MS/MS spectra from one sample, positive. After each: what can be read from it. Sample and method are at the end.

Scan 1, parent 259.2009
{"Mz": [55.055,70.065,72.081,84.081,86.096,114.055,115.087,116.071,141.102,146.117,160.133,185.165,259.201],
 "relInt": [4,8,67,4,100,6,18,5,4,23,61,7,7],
 "assignment": ["C4H7+","C4H8N+","C4H10N+","C5H10N+","C5H12N+","","","C5H10NO2+","","C7H16NO2+","C8H18NO2+","C10H21N2O+","precursor"]}
Assignment: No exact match. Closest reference: H-Leu-Ile-OH, CCC(C)C(NC(=O)C(N)CC(C)C)C(=O)O ([M+H]+ 245.1860), shifted by +14.0157 (+CH2). So [M+H]+ of C13H26N2O3. Probably one more CH2 (methylated form or homolog); the site is not known. Treat the relationship as a lead only. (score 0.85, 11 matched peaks). Observed at 3.2 min.

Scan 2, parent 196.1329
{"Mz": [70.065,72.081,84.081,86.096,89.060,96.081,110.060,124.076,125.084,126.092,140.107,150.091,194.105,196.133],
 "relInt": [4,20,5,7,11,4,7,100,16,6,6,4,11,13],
 "assignment": ["C4H8N+","C4H10N+","C5H10N+","C5H12N+","","","C6H8NO+","C7H10NO+","","C7H12NO+","C8H14NO+","C9H12NO+","","precursor"]}
Assignment: Ion formula C11H18NO2+; adduct and structure open. Observed at 3.2 min.

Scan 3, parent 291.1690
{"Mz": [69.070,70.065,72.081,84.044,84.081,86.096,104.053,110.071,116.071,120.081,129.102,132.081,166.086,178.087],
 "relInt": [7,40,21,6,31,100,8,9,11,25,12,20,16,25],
 "assignment": ["C5H9+","C4H8N+","C4H10N+","C4H6NO+","C5H10N+","C5H12N+","","","C5H10NO2+","C8H10N+","C6H13N2O+","C9H10N+","C9H12NO2+",""]}
Assignment: Ion formula probably C16H23N2O3+. Observed at 3.2 min.

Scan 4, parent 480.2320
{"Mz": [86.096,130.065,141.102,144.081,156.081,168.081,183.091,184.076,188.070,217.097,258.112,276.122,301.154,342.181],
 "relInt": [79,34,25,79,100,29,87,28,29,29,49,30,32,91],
 "assignment": ["C5H12N+","C9H8N+","C7H13N2O+","C10H10N+","C11H10N+","C12H10N+","C12H11N2+","C12H10NO+","C11H10NO2+","C12H13N2O2+","C15H16NO3+","C15H18NO4+","C17H21N2O3+","C19H24N3O3+"]}
Assignment: Ion C23H34N3O8+, likely [M+H]+ of C23H33N3O8; structure open. Observed at 3.2 min.

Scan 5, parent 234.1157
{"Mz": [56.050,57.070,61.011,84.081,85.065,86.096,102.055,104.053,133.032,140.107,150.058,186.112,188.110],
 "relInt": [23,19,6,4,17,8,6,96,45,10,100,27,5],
 "assignment": ["C3H6N+","C4H9+","C2H5S+","C5H10N+","C5H9O+","C5H12N+","C4H8NO2+","C4H10NS+","C5H9O2S+","C8H14NO+","C5H12NO2S+","C9H16NO3+","C9H18NOS+"]}
Assignment: Ion C10H20NO3S+, likely [M+H]+ of C10H19NO3S; structure open. Observed at 3.2 min.

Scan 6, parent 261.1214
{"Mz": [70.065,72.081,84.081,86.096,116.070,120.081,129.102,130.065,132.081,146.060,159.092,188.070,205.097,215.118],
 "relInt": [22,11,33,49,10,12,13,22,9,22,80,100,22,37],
 "assignment": ["C4H8N+","C4H10N+","C5H10N+","C5H12N+","","C8H10N+","C6H13N2O+","C9H8N+","C9H10N+","C9H8NO+","C10H11N2+","C11H10NO2+","C11H13N2O2+","C13H15N2O+"]}
Assignment: [M+H]+ of C14H16N2O3; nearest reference CCC(=O)NC(Cc1c[nH]c2ccccc12)C(=O)O, or a close isomer. Observed at 3.2 min.

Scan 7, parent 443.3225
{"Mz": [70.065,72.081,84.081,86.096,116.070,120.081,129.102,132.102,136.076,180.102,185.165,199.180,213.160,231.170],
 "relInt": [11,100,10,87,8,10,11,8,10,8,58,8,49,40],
 "assignment": ["C4H8N+","C4H10N+","C5H10N+","C5H12N+","C5H10NO2+","C8H10N+","C6H13N2O+","C6H14NO2+","C8H10NO+","C10H14NO2+","C10H21N2O+","C11H23N2O+","C11H21N2O2+","C11H23N2O3+"]}
Assignment: Ion C22H43N4O5+, likely [M+H]+ of C22H42N4O5; structure open. Likely class: Polypeptides. Observed at 3.3 min.

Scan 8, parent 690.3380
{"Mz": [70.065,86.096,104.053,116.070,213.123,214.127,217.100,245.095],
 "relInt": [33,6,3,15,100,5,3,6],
 "assignment": ["C4H8N+","C5H12N+","","C5H10NO2+","C10H17N2O3+","","",""]}
Assignment: Ion formula C30H52N5O11S+; adduct and structure open. Observed at 3.4 min.

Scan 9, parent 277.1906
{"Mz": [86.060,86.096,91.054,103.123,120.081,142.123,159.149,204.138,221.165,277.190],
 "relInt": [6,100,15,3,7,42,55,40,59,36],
 "assignment": ["C4H8NO+","C5H12N+","","C5H15N2+","","C8H16NO+","C8H19N2O+","C13H18NO+","C13H21N2O+","precursor"]}
Assignment: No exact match. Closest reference: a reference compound, CCC(=O)NCCCCCNC(C)=O ([M+H]+ 201.1598), shifted by +76.0313 (+C6H4). Ion C16H25N2O2+, neutral C16H24N2O2. Observed at 3.4 min.

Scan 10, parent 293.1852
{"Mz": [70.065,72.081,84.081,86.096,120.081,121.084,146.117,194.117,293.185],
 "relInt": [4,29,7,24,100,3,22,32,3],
 "assignment": ["C4H8N+","C4H10N+","C5H10N+","C5H12N+","C8H10N+","","C7H16NO2+","C11H16NO2+","precursor"]}
Assignment: Ion C16H25N2O3+, likely [M+H]+ of C16H24N2O3; structure open. Likely class: Carboxylic acids and derivatives. Observed at 3.4 min.
Candidates for C16H24N2O3 [M+H]+, with the chance of each: 0.46 COC(=O)C(CC(C)C)NC(=O)C(N)Cc1ccccc1; 0.07 COC(=O)C(Cc1ccccc1)NC(=O)C(N)CC(C)C; 0.03 CCC(C)C(NC(=O)C(N)Cc1ccccc1)C(=O)OC (in silico); 0.44 other

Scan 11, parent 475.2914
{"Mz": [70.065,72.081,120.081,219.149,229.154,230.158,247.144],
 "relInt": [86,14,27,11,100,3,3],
 "assignment": ["C4H8N+","C4H10N+","C8H10N+","C13H19N2O+","C11H21N2O3+","",""]}
Assignment: Ion formula C25H39N4O5+; adduct and structure open. Observed at 3.4 min.

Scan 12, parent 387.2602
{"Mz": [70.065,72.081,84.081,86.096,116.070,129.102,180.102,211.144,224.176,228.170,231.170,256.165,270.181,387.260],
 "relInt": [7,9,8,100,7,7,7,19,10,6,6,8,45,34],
 "assignment": ["C4H8N+","C4H10N+","C5H10N+","C5H12N+","C5H10NO2+","C6H13N2O+","C10H14NO2+","C11H19N2O2+","C12H22N3O+","C11H22N3O2+","C11H23N2O3+","C12H22N3O3+","C13H24N3O3+","precursor"]}
Assignment: Ion C18H35N4O5+, likely [M+H]+ of C18H34N4O5; structure open. Likely class: Carboxylic acids and derivatives. Observed at 3.4 min.

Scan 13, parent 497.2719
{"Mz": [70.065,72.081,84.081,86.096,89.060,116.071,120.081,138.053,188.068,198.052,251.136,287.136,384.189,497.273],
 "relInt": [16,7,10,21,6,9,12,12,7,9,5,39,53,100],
 "assignment": ["C4H8N+","C4H10N+","C5H10N+","C5H12N+","","C5H10NO2+","C8H10N+","C5H9NNaO2+","C9H11NNaO2+","C10H9NNaO2+","C11H20N2NaO3+","","C19H27N3NaO4+","precursor"]}
Assignment: Ion C25H38N4NaO5+, likely [M+Na]+ of C25H38N4O5; structure open. Likely class: Polypeptides. Observed at 3.5 min.
Candidates for C25H38N4O5 [M+Na]+, with the chance of each: 0.07 CCC(C)C(NC(=O)C1CCCN1C(=O)C(Cc1ccccc1)NC(=O)C(N)C(C)C)C(=O)O (in silico); 0.06 CC(C)CC(NC(=O)C1CCCN1C(=O)C(Cc1ccccc1)NC(=O)C(N)C(C)C)C(=O)O (in silico); 0.87 other

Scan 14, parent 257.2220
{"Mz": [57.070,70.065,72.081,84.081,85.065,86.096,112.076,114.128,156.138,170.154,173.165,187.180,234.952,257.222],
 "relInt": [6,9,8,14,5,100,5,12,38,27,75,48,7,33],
 "assignment": ["C4H9+","C4H8N+","C4H10N+","C5H10N+","C5H9O+","C5H12N+","C6H10NO+","C7H16N+","C9H18NO+","C10H20NO+","C9H21N2O+","C10H23N2O+","","precursor"]}
Assignment: Ion formula C14H29N2O2+; adduct and structure open. Observed at 3.5 min.

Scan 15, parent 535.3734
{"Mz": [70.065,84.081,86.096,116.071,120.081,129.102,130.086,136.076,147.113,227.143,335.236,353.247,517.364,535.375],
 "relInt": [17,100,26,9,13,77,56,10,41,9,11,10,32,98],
 "assignment": ["","C5H10N+","","","","C6H13N2O+","C6H12NO2+","","C6H15N2O2+","C16H19O+","","","C30H49N2O5+","precursor"]}
Assignment: Level 3: related to the [M+H]+ ion of Lys-bMCA, CC(CCC(=O)NC(CCCCN)C(=O)O)C1CCC2C3C(O)C(O)C4CC(O)CCC4(C)C3CCC12C, with -H2 (-2.0157 Da). So [M+H]+ of C30H50N2O6. The link is tentative. Observed at 3.6 min.

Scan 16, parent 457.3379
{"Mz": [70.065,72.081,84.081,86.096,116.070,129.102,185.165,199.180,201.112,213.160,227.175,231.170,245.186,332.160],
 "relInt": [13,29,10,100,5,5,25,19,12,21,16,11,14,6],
 "assignment": ["C4H8N+","C4H10N+","C5H10N+","C5H12N+","C5H10NO2+","C6H13N2O+","C10H21N2O+","C11H23N2O+","C10H17O4+","C11H21N2O2+","C12H23N2O2+","C11H23N2O3+","C12H25N2O3+",""]}
Assignment: Ion C23H45N4O5+, likely [M+H]+ of C23H44N4O5; structure open. Observed at 3.6 min.

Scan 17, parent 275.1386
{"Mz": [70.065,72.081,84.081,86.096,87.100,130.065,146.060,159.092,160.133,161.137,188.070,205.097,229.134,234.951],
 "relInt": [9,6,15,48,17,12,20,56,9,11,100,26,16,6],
 "assignment": ["C4H8N+","C4H10N+","C5H10N+","C5H12N+","","C9H8N+","C9H8NO+","C10H11N2+","","","C11H10NO2+","C11H13N2O2+","C14H17N2O+",""]}
Assignment: Ion C15H19N2O3+, likely [M+H]+ of C15H18N2O3; structure open. Observed at 3.6 min.
Candidates for C15H18N2O3 [M+H]+, with the chance of each: 0.07 3-(1H-indol-3-yl)-2-(2-methylpropanamido)propanoic acid, CC(C)C(=O)NC(Cc1c[nH]c2ccccc12)C(=O)O; 0.05 C4:0 N-Acyl Tryptophan, CCCC(=O)NC(Cc1c[nH]c2ccccc12)C(=O)O (in silico); 0.88 other

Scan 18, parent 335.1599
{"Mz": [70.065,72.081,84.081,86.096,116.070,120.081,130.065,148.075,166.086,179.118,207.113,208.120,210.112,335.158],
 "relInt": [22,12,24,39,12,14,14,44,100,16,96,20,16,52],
 "assignment": ["C4H8N+","C4H10N+","C5H10N+","C5H12N+","C5H10NO2+","C8H10N+","C9H8N+","C9H10NO+","C9H12NO2+","C10H15N2O+","C11H15N2O2+","C11H16N2O2+•","C11H16NO3+","precursor"]}
Assignment: Ion formula C17H23N2O5+; adduct and structure open. Observed at 3.6 min.

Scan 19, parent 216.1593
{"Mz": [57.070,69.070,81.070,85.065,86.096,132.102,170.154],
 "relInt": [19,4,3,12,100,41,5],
 "assignment": ["C4H9+","C5H9+","","C5H9O+","C5H12N+","C6H14NO2+","C10H20NO+"]}
Assignment: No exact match. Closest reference: Leu-C7:0, CCCCCCC(=O)NC(CC(C)C)C(=O)O ([M+H]+ 244.1907), shifted by -28.0313 (-C2H4). Likely C11H21NO3, observed as [M+H]+. Observed at 3.7 min.

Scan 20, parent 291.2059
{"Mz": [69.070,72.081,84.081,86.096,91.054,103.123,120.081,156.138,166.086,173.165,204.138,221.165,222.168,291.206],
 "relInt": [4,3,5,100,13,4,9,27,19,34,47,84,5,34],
 "assignment": ["","","C5H10N+","C5H12N+","C7H7+","C5H15N2+","C8H10N+","C9H18NO+","C9H12NO2+","C9H21N2O+","C13H18NO+","C13H21N2O+","","precursor"]}
Assignment: Ion C17H27N2O2+, likely [M+H]+ of C17H26N2O2; structure open. Observed at 3.7 min.

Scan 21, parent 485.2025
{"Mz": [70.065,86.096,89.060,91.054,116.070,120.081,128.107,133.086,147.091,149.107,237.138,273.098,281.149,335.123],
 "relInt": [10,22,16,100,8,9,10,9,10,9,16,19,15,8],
 "assignment": ["C4H8N+","C5H12N+","","C7H7+","C5H10NO2+","C8H10N+","C7H14NO+","","C9H11N2+","C9H13N2+","C16H17N2+","","C14H21N2O4+","C16H19N2O6+"]}
Assignment: Ion C24H29N4O7+, likely [M+H]+ of C24H28N4O7; structure open. Observed at 3.8 min.

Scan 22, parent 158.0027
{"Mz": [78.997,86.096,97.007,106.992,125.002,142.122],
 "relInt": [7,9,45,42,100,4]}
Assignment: No confident match or formula. Observed at 3.8 min.

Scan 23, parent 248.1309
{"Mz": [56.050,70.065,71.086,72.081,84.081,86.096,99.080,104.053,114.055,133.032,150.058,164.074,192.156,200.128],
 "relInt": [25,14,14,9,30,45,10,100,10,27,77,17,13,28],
 "assignment": ["C3H6N+","","C5H11+","","C5H10N+","C5H12N+","C6H11O+","C4H10NS+","","C5H9O2S+","C5H12NO2S+","","","C10H18NO3+"]}
Assignment: [M+H]+ of C11H21NO3S. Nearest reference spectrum Met-C6:0, CCCCCC(=O)NC(CCSC)C(=O)O; the fit is partial, so an isomer is as likely. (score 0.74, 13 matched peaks). Observed at 3.8 min.

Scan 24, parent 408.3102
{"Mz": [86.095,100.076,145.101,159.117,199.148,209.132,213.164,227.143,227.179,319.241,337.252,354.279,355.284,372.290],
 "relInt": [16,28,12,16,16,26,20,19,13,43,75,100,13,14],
 "assignment": ["","C5H10NO+","","C12H15+","C15H19+","C16H17+","C16H21+","","","C24H31+","C24H33O+","C24H36NO+","","C24H38NO2+"]}
Assignment: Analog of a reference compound (CC(CCC(=O)OCCN)C1CCC2C3C(O)CC4CC(O)CCC4(C)C3CC(O)C12C); mass difference -44.0262, -C2H4O. Likely C24H41NO4, observed as [M+H]+. The link is tentative. Observed at 3.9 min.

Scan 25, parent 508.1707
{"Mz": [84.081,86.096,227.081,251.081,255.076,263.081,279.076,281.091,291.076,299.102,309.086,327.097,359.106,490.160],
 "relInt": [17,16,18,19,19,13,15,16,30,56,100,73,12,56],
 "assignment": ["C5H10N+","C5H12N+","C13H11N2O2+","C15H11N2O2+","C14H11N2O3+","C16H11N2O2+","C16H11N2O3+","C16H13N2O3+","C17H11N2O3+","C16H15N2O4+","C17H13N2O4+","C17H15N2O5+","C24H13N3O+•","C26H24N3O7+"]}
Assignment: Ion C26H26N3O8+, likely [M+H]+ of C26H25N3O8; structure open. Observed at 3.9 min.

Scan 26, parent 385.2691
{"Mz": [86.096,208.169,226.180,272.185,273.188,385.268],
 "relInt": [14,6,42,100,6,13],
 "assignment": ["C5H12N+","C13H22NO+","C13H24NO2+","C14H26NO4+","","precursor"]}
Assignment: Ion formula probably C20H37N2O5+. Observed at 3.9 min.

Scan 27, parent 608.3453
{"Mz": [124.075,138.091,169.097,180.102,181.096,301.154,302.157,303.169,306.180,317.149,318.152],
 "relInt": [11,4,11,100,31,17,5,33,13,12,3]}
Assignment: Unassigned. Observed at 4.0 min.

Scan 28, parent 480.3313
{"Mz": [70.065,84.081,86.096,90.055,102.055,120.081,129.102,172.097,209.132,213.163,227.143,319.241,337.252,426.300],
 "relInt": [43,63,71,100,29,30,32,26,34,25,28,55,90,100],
 "assignment": ["C4H8N+","C5H10N+","C5H12N+","C3H8NO2+","C4H8NO2+","C8H10N+","","C8H14NO3+","C16H17+","C16H21+","C16H19O+","C24H31+","C24H33O+","C27H40NO3+"]}
Assignment: Ion C27H46NO6+, likely [M+H]+ of C27H45NO6; structure open. Observed at 4.0 min.

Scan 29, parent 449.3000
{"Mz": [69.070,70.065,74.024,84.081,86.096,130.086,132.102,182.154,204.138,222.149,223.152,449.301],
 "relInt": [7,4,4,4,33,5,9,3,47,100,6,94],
 "assignment": ["C5H9+","C4H8N+","","","C5H12N+","C6H12NO2+","C6H14NO2+","","C13H18NO+","C13H20NO2+","","precursor"]}
Assignment: Ion formula probably C25H41N2O5+. Observed at 4.0 min.

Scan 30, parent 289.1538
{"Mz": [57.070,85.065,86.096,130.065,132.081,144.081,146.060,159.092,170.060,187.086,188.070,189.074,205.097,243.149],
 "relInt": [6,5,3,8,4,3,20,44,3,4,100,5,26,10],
 "assignment": ["C4H9+","C5H9O+","","C9H8N+ indolylmethyl (quinolinium)","C9H10N+","C10H10N+","C9H8NO+","C10H11N2+ tryptophan immonium","C11H8NO+","C11H11N2O+","C11H10NO2+","","C11H13N2O2+","C15H19N2O+"]}
Assignment: [M+H]+, C16H20N2O3, CCCCC(=O)NC(Cc1c[nH]c2ccccc12)C(=O)O, Trp-C5:0 [level 2]. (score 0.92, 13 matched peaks). Observed at 4.0 min.

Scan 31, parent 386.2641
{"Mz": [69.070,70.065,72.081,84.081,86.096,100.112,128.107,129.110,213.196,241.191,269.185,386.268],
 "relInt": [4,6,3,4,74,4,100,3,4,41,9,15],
 "assignment": ["","C4H8N+","","","C5H12N+","C6H14N+","C7H14NO+","","C12H25N2O+","C13H25N2O2+","C14H25N2O3+","precursor"]}
Assignment: Ion C19H36N3O5+, likely [M+H]+ of C19H35N3O5; structure open. Observed at 4.1 min.

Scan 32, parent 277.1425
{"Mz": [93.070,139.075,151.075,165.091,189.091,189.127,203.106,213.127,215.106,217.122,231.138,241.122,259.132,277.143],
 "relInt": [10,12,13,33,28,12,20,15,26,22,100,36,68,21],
 "assignment": ["C7H9+","C8H11O2+","C9H11O2+","C10H13O2+","C12H13O2+","C13H17O+","C13H15O2+","C15H17O+","C14H15O2+","C14H17O2+","C15H19O2+","C16H17O2+","C16H19O3+","precursor"]}
Assignment: Ion formula C16H21O4+; adduct and structure open. Observed at 4.1 min.

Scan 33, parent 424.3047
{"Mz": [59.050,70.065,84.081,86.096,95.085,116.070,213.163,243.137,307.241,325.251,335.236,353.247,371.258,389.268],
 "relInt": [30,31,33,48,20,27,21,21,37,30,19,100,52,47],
 "assignment": ["C3H7O+","","","","C7H11+","","C16H21+","","C23H31+","C23H33O+","C24H31O+","C24H33O2+","C24H35O3+","C24H37O4+"]}
Assignment: Ion formula C24H42NO5+; adduct and structure open. Likely class: Steroids and steroid derivatives. Observed at 4.1 min.

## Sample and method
Species: Homo sapiens
MS platform: Q Exactive
Study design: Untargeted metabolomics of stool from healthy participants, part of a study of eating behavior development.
Sample: material: stool; clinical group: healthy; extract: ethanol-water (9:1); method: C18 RP-UHPLC, Q Exactive, positive mode
Study: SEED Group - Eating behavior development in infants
